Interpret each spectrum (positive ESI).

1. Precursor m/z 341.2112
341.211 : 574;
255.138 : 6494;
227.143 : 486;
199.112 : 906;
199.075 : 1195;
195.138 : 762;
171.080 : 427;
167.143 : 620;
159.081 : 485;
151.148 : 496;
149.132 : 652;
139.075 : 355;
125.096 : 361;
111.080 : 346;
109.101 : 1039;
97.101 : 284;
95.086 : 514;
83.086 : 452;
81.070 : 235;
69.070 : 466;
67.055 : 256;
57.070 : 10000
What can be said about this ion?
Composition C22H29O3+; not identified further. It comes off at 6.6 min.
Assigned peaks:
  341.211 precursor
  255.138 C17H19O2+ loss of C5H10O
  227.143 C16H19O+
  199.112 C14H15O+
  199.075 C13H11O2+
  195.138 C12H19O2+
  171.080 C12H11O+
  167.143 C11H19O+
  159.081 C11H11O+
  151.148 C11H19+
  149.132 C11H17+
  109.101 C8H13+
  95.086 C7H11+
  83.086 C6H11+
  69.070 C5H9+
  57.070 C4H9+

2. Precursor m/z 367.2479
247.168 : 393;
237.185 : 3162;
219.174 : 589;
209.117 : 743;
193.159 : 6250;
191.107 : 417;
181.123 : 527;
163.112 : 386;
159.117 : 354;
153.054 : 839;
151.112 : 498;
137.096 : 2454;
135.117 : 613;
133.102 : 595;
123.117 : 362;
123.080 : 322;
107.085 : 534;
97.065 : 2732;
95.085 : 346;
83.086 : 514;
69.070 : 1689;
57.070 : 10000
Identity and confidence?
Composition C21H35O5+; not identified further. It comes off at 6.6 min.
Assigned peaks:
  237.185 C15H25O2+
  219.174 C15H23O+
  209.117 C12H17O3+
  193.159 C13H21O+
  191.107 C12H15O2+
  181.123 C11H17O2+
  153.054 C8H9O3+
  151.112 C10H15O+
  137.096 C9H13O+
  135.117 C10H15+
  133.102 C10H13+
  107.085 C8H11+
  97.065 C6H9O+
  83.086 C6H11+
  69.070 C5H9+
  57.070 C4H9+

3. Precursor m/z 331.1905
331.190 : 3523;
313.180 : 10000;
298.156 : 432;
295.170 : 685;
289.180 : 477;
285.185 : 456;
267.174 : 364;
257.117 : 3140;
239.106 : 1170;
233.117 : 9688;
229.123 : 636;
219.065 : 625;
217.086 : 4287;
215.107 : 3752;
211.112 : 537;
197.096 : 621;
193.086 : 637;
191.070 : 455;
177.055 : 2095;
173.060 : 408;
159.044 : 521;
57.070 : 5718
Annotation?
Composition C20H27O4+; not identified further. It comes off at 6.6 min.
Assigned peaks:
  331.190 precursor
  313.180 C20H25O3+ loss of H2O
  295.170 C20H23O2+ loss of 2 H2O
  289.180 C18H25O3+ loss of C2H2O
  285.185 C19H25O2+ loss of CH2O2
  257.117 C16H17O3+ loss of C4H10O
  233.117 C14H17O3+ loss of C6H10O
  229.123 C15H17O2+
  219.065 C12H11O4+
  217.086 C13H13O3+
  215.107 C14H15O2+
  211.112 C15H15O+
  197.096 C14H13O+
  193.086 C11H13O3+
  191.070 C11H11O3+
  177.055 C10H9O3+
  173.060 C11H9O2+
  159.044 C10H7O2+
  57.070 C4H9+

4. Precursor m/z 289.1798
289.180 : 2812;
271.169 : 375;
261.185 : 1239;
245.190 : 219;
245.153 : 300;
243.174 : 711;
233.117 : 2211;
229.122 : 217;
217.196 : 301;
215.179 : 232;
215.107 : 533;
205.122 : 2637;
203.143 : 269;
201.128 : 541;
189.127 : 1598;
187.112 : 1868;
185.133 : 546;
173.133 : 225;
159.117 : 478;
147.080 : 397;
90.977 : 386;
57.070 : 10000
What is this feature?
Composition C18H25O3+; not identified further. It comes off at 6.6 min.
Assigned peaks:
  289.180 precursor
  261.185 C17H25O2+ loss of CO
  243.174 C17H23O+ loss of CH2O2
  233.117 C14H17O3+ loss of C4H8
  215.107 C14H15O2+ loss of C4H10O
  205.122 C13H17O2+ loss of C5H8O
  201.128 C14H17O+ loss of C4H8O2
  189.127 C13H17O+
  187.112 C13H15O+
  185.133 C14H17+
  159.117 C12H15+
  57.070 C4H9+

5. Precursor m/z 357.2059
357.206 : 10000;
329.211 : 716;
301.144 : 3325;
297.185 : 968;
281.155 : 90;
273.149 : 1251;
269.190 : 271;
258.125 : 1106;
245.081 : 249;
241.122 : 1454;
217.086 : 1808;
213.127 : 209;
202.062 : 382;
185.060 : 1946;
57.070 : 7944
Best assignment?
Composition C22H29O4+; not identified further. It comes off at 6.6 min.
Assigned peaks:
  357.206 precursor
  329.211 C21H29O3+ loss of CO
  301.144 C18H21O4+ loss of C4H8
  297.185 C20H25O2+ loss of C2H4O2
  273.149 C17H21O3+ loss of C5H8O
  258.125 C16H18O3+•
  241.122 C16H17O2+
  217.086 C13H13O3+
  185.060 C12H9O2+
  57.070 C4H9+

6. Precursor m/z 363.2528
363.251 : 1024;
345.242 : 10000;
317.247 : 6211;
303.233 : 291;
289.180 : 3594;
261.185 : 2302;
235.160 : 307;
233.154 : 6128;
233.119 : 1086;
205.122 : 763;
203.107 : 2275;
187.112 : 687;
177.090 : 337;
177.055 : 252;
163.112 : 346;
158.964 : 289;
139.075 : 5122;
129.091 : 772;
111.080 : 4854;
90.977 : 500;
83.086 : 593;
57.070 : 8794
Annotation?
Composition C22H35O4+; not identified further. It comes off at 6.7 min.
Assigned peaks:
  363.251 precursor
  345.242 C22H33O3+ loss of H2O
  317.247 C21H33O2+ loss of CH2O2
  289.180 C18H25O3+ loss of C4H10O
  261.185 C17H25O2+
  233.154 C15H21O2+
  205.122 C13H17O2+
  203.107 C13H15O2+
  187.112 C13H15O+
  139.075 C8H11O2+
  129.091 C7H13O2+
  111.080 C7H11O+
  83.086 C6H11+
  57.070 C4H9+

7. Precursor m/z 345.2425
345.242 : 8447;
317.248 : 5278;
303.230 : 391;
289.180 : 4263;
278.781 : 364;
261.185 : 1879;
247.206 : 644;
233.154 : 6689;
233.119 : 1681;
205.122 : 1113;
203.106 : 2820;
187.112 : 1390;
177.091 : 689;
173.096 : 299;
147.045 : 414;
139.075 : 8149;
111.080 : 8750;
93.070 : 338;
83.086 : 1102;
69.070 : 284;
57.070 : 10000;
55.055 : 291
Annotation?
Composition C22H33O3+; not identified further. It comes off at 6.7 min.
Assigned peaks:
  345.242 precursor
  317.248 C21H33O2+ loss of CO
  289.180 C18H25O3+ loss of C4H8
  261.185 C17H25O2+ loss of C5H8O
  247.206 C17H27O+ loss of C5H6O2
  233.154 C15H21O2+
  205.122 C13H17O2+
  203.106 C13H15O2+
  187.112 C13H15O+
  177.091 C11H13O2+
  147.045 C9H7O2+
  139.075 C8H11O2+
  111.080 C7H11O+
  83.086 C6H11+
  57.070 C4H9+

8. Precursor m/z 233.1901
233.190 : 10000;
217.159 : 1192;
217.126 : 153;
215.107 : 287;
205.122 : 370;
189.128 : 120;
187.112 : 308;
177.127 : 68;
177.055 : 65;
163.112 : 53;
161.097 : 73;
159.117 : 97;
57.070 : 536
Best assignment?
Composition C16H25O+; not identified further. It comes off at 6.7 min.
Assigned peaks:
  233.190 precursor
  217.159 C15H21O+ loss of CH4
  189.128 C13H17O+ loss of C3H8
  177.127 C12H17O+ loss of C4H8
  163.112 C11H15O+ loss of C5H10
  161.097 C11H13O+ loss of C5H12
  159.117 C12H15+ loss of C4H10O
  57.070 C4H9+

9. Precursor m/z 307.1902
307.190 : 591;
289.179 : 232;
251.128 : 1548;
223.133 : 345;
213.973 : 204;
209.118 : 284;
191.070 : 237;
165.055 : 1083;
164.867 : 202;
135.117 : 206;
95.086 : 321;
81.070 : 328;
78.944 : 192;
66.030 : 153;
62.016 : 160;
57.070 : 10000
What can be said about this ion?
Likely formula C18H26O4 ([M+H]+, ion C18H27O4+). It comes off at 6.7 min.
Assigned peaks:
  307.190 precursor
  251.128 C14H19O4+ loss of C4H8
  165.055 C9H9O3+
  57.070 C4H9+

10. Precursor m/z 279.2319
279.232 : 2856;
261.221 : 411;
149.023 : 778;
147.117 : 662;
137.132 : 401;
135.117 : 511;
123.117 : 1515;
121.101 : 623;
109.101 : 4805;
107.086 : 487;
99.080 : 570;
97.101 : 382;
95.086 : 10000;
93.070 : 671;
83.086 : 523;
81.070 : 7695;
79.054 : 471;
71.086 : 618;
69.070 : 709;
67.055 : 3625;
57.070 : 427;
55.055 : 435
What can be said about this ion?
Composition C18H31O2+; not identified further. It comes off at 6.8 min.
Assigned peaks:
  279.232 precursor
  261.221 C18H29O+ loss of H2O
  147.117 C11H15+
  137.132 C10H17+
  135.117 C10H15+
  123.117 C9H15+
  121.101 C9H13+
  109.101 C8H13+
  107.086 C8H11+
  99.080 C6H11O+
  95.086 C7H11+
  93.070 C7H9+
  83.086 C6H11+
  81.070 C6H9+
  79.054 C6H7+
  71.086 C5H11+
  69.070 C5H9+
  67.055 C5H7+
  57.070 C4H9+
  55.055 C4H7+

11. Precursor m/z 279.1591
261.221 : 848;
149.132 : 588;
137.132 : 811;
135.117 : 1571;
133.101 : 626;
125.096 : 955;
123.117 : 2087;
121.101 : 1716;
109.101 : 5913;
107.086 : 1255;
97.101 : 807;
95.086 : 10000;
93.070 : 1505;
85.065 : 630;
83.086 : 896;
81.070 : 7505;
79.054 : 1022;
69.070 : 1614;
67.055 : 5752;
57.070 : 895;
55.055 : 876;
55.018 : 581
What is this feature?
Likely formula C16H22O4 ([M+H]+, ion C16H23O4+). It comes off at 6.8 min.
Assigned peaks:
  149.132 C11H17+
  137.132 C10H17+
  135.117 C10H15+
  133.101 C10H13+
  125.096 C8H13O+
  123.117 C9H15+
  121.101 C9H13+
  109.101 C8H13+
  107.086 C8H11+
  97.101 C7H13+
  95.086 C7H11+
  93.070 C7H9+
  85.065 C5H9O+
  83.086 C6H11+
  81.070 C6H9+
  79.054 C6H7+
  69.070 C5H9+
  67.055 C5H7+
  57.070 C4H9+
  55.055 C4H7+
  55.018 C3H3O+

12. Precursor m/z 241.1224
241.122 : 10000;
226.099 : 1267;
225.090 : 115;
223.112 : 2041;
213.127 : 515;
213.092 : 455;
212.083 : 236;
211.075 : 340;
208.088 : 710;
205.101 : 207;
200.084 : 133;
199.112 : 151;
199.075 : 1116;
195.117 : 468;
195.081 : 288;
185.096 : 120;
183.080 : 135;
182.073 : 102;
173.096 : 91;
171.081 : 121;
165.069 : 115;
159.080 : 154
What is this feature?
Composition C16H17O2+; not identified further. It comes off at 6.8 min.
Assigned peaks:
  241.122 precursor
  226.099 C15H14O2+•
  225.090 C15H13O2+ loss of CH4
  223.112 C16H15O+ loss of H2O
  213.127 C15H17O+ loss of CO
  213.092 C14H13O2+ loss of C2H4
  212.083 C14H12O2+•
  211.075 C14H11O2+ loss of C2H6
  208.088 C15H12O+•
  205.101 C16H13+ loss of 2 H2O
  199.112 C14H15O+ loss of C2H2O
  199.075 C13H11O2+ loss of C3H6
  195.117 C15H15+ loss of CH2O2
  195.081 C14H11O+ loss of C2H6O
  185.096 C13H13O+ loss of C3H4O
  183.080 C13H11O+ loss of C3H6O
  173.096 C12H13O+ loss of C4H4O
  171.081 C12H11O+ loss of C4H6O
  165.069 C13H9+ loss of C3H8O2
  159.080 C11H11O+ loss of C5H6O

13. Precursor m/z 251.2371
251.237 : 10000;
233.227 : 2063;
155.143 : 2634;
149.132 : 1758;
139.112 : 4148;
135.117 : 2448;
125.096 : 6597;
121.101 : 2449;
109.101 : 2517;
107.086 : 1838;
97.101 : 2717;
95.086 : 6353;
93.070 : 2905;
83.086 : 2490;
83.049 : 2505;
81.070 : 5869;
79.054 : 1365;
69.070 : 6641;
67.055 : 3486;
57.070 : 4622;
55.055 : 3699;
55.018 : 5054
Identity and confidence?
Composition C17H31O+; not identified further. It comes off at 6.8 min.
Assigned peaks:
  251.237 precursor
  233.227 C17H29+ loss of H2O
  155.143 C10H19O+ loss of C7H12
  149.132 C11H17+
  139.112 C9H15O+
  135.117 C10H15+
  125.096 C8H13O+
  121.101 C9H13+
  109.101 C8H13+
  107.086 C8H11+
  97.101 C7H13+
  95.086 C7H11+
  93.070 C7H9+
  83.086 C6H11+
  83.049 C5H7O+
  81.070 C6H9+
  79.054 C6H7+
  69.070 C5H9+
  67.055 C5H7+
  57.070 C4H9+
  55.055 C4H7+
  55.018 C3H3O+

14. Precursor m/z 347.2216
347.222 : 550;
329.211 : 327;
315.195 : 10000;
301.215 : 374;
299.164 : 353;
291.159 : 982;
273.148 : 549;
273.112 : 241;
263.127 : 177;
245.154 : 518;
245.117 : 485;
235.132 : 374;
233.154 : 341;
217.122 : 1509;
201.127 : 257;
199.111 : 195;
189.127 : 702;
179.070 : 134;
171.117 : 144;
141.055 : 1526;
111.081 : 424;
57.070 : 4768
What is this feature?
Likely formula C21H30O4 ([M+H]+, ion C21H31O4+). It comes off at 6.9 min.
Assigned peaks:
  347.222 precursor
  315.195 C20H27O3+ loss of CH4O
  291.159 C17H23O4+ loss of C4H8
  273.148 C17H21O3+ loss of C4H10O
  245.154 C16H21O2+
  245.117 C15H17O3+
  217.122 C14H17O2+
  189.127 C13H17O+
  141.055 C7H9O3+
  111.081 C7H11O+
  57.070 C4H9+

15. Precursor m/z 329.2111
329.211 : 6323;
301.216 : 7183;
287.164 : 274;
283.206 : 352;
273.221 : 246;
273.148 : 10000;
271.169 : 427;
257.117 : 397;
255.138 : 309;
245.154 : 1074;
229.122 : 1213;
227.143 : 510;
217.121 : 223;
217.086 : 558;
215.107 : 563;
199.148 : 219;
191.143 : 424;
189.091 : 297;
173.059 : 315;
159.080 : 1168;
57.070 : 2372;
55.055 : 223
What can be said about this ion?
Composition C21H29O3+; not identified further. It comes off at 6.9 min.
Assigned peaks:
  329.211 precursor
  301.216 C20H29O2+ loss of CO
  273.148 C17H21O3+ loss of C4H8
  271.169 C18H23O2+ loss of C3H6O
  245.154 C16H21O2+ loss of C5H8O
  229.122 C15H17O2+
  227.143 C16H19O+
  217.086 C13H13O3+
  215.107 C14H15O2+
  191.143 C13H19O+
  159.080 C11H11O+
  57.070 C4H9+

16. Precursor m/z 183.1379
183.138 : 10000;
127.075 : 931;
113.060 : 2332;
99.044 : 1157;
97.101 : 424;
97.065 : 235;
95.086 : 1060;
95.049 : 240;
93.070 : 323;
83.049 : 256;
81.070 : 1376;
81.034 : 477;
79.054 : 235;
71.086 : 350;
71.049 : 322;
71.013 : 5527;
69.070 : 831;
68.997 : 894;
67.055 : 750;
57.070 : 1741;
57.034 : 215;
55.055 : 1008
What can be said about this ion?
Composition C11H19O2+; not identified further. It comes off at 6.9 min.
Assigned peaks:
  183.138 precursor
  127.075 C7H11O2+ loss of C4H8
  113.060 C6H9O2+ loss of C5H10
  99.044 C5H7O2+ loss of C6H12
  97.101 C7H13+ loss of C4H6O2
  97.065 C6H9O+ loss of C5H10O
  95.086 C7H11+ loss of C4H8O2
  95.049 C6H7O+ loss of C5H12O
  93.070 C7H9+ loss of C4H10O2
  83.049 C5H7O+
  81.070 C6H9+
  81.034 C5H5O+
  79.054 C6H7+
  71.086 C5H11+
  71.049 C4H7O+
  71.013 C3H3O2+
  69.070 C5H9+
  68.997 C3HO2+
  67.055 C5H7+
  57.070 C4H9+
  55.055 C4H7+

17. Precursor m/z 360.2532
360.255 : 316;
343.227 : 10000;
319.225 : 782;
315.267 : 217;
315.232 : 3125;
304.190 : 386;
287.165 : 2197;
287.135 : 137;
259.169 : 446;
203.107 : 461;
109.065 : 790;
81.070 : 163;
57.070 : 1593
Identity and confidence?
Composition C22H34NO3+; not identified further. It comes off at 6.9 min.
Assigned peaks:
  360.255 precursor
  343.227 C22H31O3+ loss of NH3
  315.232 C21H31O2+ loss of CH3NO
  287.165 C18H23O3+ loss of C4H11N
  259.169 C17H23O2+
  203.107 C13H15O2+
  109.065 C7H9O+
  57.070 C4H9+

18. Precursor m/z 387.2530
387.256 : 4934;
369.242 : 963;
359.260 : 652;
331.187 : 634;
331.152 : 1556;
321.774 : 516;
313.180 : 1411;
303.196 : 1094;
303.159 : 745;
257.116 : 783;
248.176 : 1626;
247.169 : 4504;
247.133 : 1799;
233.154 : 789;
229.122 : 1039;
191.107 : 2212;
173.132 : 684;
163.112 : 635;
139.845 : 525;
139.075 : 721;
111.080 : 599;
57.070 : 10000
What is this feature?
Composition C24H35O4+; not identified further. It comes off at 7.0 min.
Assigned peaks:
  387.256 precursor
  369.242 C24H33O3+ loss of H2O
  313.180 C20H25O3+ loss of C4H10O
  303.196 C19H27O3+ loss of C5H8O
  303.159 C18H23O4+ loss of C6H12
  248.176 C16H24O2+•
  247.169 C16H23O2+
  247.133 C15H19O3+
  233.154 C15H21O2+
  229.122 C15H17O2+
  191.107 C12H15O2+
  173.132 C13H17+
  163.112 C11H15O+
  139.075 C8H11O2+
  111.080 C7H11O+
  57.070 C4H9+

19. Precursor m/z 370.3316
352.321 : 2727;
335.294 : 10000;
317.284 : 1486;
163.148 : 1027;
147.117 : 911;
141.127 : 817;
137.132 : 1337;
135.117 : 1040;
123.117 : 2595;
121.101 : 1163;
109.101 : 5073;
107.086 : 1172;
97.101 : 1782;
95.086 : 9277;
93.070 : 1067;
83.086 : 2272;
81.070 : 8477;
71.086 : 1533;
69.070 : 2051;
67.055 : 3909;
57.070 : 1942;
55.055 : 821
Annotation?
Likely formula C22H43NO3 ([M+H]+, ion C22H44NO3+). It comes off at 7.0 min.
Assigned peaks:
  352.321 C22H42NO2+ loss of H2O
  335.294 C22H39O2+ loss of H2O + NH3
  317.284 C22H37O+ loss of 2 H2O + NH3
  163.148 C12H19+
  147.117 C11H15+
  141.127 C9H17O+
  137.132 C10H17+
  135.117 C10H15+
  123.117 C9H15+
  121.101 C9H13+
  109.101 C8H13+
  107.086 C8H11+
  97.101 C7H13+
  95.086 C7H11+
  93.070 C7H9+
  83.086 C6H11+
  81.070 C6H9+
  71.086 C5H11+
  69.070 C5H9+
  67.055 C5H7+
  57.070 C4H9+
  55.055 C4H7+

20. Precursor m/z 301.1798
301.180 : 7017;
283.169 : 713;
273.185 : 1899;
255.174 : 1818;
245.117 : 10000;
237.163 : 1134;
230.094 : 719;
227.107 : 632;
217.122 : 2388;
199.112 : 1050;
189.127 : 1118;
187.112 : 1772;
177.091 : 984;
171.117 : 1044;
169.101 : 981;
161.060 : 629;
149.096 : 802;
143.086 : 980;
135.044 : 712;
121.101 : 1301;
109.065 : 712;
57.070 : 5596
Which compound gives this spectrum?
Composition C19H25O3+; not identified further. It comes off at 7.0 min.
Assigned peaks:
  301.180 precursor
  283.169 C19H23O2+ loss of H2O
  273.185 C18H25O2+ loss of CO
  255.174 C18H23O+ loss of CH2O2
  245.117 C15H17O3+ loss of C4H8
  237.163 C18H21+ loss of CH2O2 + H2O
  227.107 C15H15O2+ loss of C4H10O
  217.122 C14H17O2+ loss of C5H8O
  199.112 C14H15O+
  189.127 C13H17O+
  187.112 C13H15O+
  177.091 C11H13O2+
  171.117 C13H15+
  169.101 C13H13+
  161.060 C10H9O2+
  149.096 C10H13O+
  143.086 C11H11+
  135.044 C8H7O2+
  121.101 C9H13+
  109.065 C7H9O+
  57.070 C4H9+

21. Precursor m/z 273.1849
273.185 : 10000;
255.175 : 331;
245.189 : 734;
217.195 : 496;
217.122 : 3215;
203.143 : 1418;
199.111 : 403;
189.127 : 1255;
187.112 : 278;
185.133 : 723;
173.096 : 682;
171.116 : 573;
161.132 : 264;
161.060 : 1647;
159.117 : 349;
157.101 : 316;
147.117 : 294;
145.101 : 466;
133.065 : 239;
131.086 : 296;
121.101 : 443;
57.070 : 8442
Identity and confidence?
Composition C18H25O2+; not identified further. It comes off at 7.0 min.
Assigned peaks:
  273.185 precursor
  245.189 C17H25O+ loss of CO
  217.195 C16H25+ loss of C2O2
  217.122 C14H17O2+ loss of C4H8
  203.143 C14H19O+ loss of C4H6O
  199.111 C14H15O+ loss of C4H10O
  189.127 C13H17O+ loss of C5H8O
  185.133 C14H17+ loss of C4H8O2
  173.096 C12H13O+
  171.116 C13H15+
  161.060 C10H9O2+
  159.117 C12H15+
  145.101 C11H13+
  121.101 C9H13+
  57.070 C4H9+

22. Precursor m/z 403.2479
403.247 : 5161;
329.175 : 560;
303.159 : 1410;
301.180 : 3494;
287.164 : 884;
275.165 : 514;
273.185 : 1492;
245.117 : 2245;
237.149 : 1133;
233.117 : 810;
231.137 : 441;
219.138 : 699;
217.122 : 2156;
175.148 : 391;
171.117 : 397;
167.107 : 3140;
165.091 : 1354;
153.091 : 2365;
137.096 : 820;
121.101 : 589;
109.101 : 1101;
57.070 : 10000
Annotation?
Likely formula C24H34O5 ([M+H]+, ion C24H35O5+). It comes off at 7.0 min.
Assigned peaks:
  403.247 precursor
  329.175 C20H25O4+ loss of C4H10O
  303.159 C18H23O4+
  301.180 C19H25O3+
  287.164 C18H23O3+
  275.165 C17H23O3+
  273.185 C18H25O2+
  245.117 C15H17O3+
  237.149 C14H21O3+
  233.117 C14H17O3+
  231.137 C15H19O2+
  219.138 C14H19O2+
  217.122 C14H17O2+
  167.107 C10H15O2+
  165.091 C10H13O2+
  153.091 C9H13O2+
  137.096 C9H13O+
  121.101 C9H13+
  109.101 C8H13+
  57.070 C4H9+

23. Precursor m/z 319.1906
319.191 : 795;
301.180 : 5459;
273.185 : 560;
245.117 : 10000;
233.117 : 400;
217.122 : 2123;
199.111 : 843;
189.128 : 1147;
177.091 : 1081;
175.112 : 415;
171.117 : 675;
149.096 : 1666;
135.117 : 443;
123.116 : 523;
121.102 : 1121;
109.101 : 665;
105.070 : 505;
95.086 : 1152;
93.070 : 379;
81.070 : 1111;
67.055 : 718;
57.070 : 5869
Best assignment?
Composition C19H27O4+; not identified further. It comes off at 7.0 min.
Assigned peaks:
  319.191 precursor
  301.180 C19H25O3+ loss of H2O
  273.185 C18H25O2+ loss of CH2O2
  245.117 C15H17O3+ loss of C4H10O
  233.117 C14H17O3+ loss of C5H10O
  217.122 C14H17O2+
  199.111 C14H15O+
  189.128 C13H17O+
  177.091 C11H13O2+
  175.112 C12H15O+
  171.117 C13H15+
  149.096 C10H13O+
  135.117 C10H15+
  123.116 C9H15+
  121.102 C9H13+
  109.101 C8H13+
  105.070 C8H9+
  95.086 C7H11+
  81.070 C6H9+
  67.055 C5H7+
  57.070 C4H9+

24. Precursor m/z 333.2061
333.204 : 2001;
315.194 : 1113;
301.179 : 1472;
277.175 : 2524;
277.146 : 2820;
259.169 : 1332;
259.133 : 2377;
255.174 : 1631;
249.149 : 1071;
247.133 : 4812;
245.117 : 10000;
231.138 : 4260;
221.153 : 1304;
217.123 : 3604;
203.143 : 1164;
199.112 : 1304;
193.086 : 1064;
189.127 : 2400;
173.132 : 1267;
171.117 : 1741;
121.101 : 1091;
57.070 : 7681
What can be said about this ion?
Composition C20H29O4+; not identified further. It comes off at 7.1 min.
Assigned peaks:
  333.204 precursor
  301.179 C19H25O3+ loss of CH4O
  259.169 C17H23O2+ loss of C3H6O2
  259.133 C16H19O3+ loss of C4H10O
  255.174 C18H23O+ loss of C2H6O3
  249.149 C15H21O3+ loss of C5H8O
  247.133 C15H19O3+ loss of C5H10O
  245.117 C15H17O3+ loss of C5H12O
  231.138 C15H19O2+
  221.153 C14H21O2+
  217.123 C14H17O2+
  203.143 C14H19O+
  199.112 C14H15O+
  193.086 C11H13O3+
  189.127 C13H17O+
  173.132 C13H17+
  171.117 C13H15+
  121.101 C9H13+
  57.070 C4H9+

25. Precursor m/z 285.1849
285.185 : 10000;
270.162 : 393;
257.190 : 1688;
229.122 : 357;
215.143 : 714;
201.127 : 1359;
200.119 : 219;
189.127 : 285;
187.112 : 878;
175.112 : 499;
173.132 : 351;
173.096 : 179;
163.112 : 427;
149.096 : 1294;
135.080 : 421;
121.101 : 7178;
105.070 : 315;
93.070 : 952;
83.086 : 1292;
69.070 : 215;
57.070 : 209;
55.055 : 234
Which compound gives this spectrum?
Composition C19H25O2+; not identified further. It comes off at 7.1 min.
Assigned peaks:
  285.185 precursor
  257.190 C18H25O+ loss of CO
  229.122 C15H17O2+ loss of C4H8
  215.143 C15H19O+ loss of C4H6O
  201.127 C14H17O+ loss of C5H8O
  187.112 C13H15O+ loss of C6H10O
  175.112 C12H15O+
  173.132 C13H17+
  163.112 C11H15O+
  149.096 C10H13O+
  135.080 C9H11O+
  121.101 C9H13+
  105.070 C8H9+
  93.070 C7H9+
  83.086 C6H11+

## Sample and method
Source given for the study: environmental samples
Mass spectrometer: Q Exactive
Method: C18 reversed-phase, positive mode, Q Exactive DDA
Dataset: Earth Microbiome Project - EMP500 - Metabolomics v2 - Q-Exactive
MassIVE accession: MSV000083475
